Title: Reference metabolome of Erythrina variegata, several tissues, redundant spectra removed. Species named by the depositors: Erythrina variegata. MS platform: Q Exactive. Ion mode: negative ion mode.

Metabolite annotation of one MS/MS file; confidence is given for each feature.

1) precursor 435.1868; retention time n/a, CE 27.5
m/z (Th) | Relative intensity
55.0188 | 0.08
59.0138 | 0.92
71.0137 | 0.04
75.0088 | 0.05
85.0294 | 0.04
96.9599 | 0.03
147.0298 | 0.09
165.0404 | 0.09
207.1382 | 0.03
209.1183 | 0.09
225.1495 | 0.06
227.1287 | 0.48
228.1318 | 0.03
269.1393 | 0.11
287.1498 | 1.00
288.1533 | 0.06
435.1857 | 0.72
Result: Peaks explained: 287.1498 C14H23O6-, 227.1287 C12H19O4-, 59.0138 C2H3O2-. The ion is C19H31O11-. Confidence 0.99.

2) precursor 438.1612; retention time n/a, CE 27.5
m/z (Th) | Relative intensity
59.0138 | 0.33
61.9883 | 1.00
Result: The ion is best explained as C17H28NO12-.

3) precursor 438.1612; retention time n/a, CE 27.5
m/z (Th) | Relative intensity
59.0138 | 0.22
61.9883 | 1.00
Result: Precursor ion composition C17H28NO12-; no structure assigned.

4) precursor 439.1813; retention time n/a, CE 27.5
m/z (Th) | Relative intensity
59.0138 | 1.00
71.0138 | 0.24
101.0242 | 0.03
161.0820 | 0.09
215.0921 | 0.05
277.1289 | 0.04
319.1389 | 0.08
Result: Fragments: 71.0138 C3H3O2-, 59.0138 C2H3O2-. The ion is C18H31O12-. Confidence 0.98.

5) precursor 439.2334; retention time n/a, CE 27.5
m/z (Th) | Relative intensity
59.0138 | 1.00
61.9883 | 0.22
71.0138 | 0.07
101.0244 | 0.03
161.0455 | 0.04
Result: The ion is C23H35O8-. Confidence 0.99.

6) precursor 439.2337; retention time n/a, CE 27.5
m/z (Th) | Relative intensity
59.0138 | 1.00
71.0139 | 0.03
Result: Likely formula C23H36O8 ([M-H]-, ion C23H35O8-). Confidence 0.97.

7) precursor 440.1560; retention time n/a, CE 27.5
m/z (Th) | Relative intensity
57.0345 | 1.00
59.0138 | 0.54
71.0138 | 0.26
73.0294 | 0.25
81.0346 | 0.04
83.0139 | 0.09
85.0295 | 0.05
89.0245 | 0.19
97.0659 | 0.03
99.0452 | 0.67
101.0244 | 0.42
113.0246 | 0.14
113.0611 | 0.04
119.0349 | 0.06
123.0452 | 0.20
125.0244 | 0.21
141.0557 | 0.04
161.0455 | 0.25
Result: Fragments: 99.0452 C5H7O2-, 59.0138 C2H3O2-, 57.0345 C3H5O-. Likely formula C20H27NO10 ([M-H]-, ion C20H26NO10-). Confidence 0.89.

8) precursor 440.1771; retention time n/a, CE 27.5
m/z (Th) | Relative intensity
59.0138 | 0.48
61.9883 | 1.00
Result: Level 4: C17H30NO12-.

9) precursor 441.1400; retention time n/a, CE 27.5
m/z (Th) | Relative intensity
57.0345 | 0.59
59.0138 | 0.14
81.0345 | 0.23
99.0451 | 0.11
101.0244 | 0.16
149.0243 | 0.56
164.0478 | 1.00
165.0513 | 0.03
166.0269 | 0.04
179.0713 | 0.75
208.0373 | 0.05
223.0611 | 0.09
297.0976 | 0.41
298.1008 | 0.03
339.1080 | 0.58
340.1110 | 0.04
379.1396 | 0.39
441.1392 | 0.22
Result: Likely formula C20H26O11 ([M-H]-, ion C20H25O11-). Confidence 1.00.

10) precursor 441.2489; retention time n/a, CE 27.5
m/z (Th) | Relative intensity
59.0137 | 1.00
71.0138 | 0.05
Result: Likely formula C23H38O8 ([M-H]-, ion C23H37O8-). Confidence 0.93.

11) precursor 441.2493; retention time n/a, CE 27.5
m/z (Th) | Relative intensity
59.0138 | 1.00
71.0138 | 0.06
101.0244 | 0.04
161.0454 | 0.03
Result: Fragments: 71.0138 C3H3O2-, 59.0138 C2H3O2-. Likely formula C23H38O8 ([M-H]-, ion C23H37O8-). Confidence 0.93.

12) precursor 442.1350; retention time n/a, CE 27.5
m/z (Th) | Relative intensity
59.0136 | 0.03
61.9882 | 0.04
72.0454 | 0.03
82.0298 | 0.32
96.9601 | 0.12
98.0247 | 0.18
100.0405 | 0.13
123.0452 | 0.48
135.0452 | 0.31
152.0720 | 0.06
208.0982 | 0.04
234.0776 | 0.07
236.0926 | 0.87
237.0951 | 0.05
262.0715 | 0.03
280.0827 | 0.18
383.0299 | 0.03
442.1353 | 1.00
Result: Peaks explained: 236.0926 C12H14NO4-, 123.0452 C7H7O2-, 82.0298 C4H4NO-. Tentative composition C19H24NO11-. Confidence 0.51.
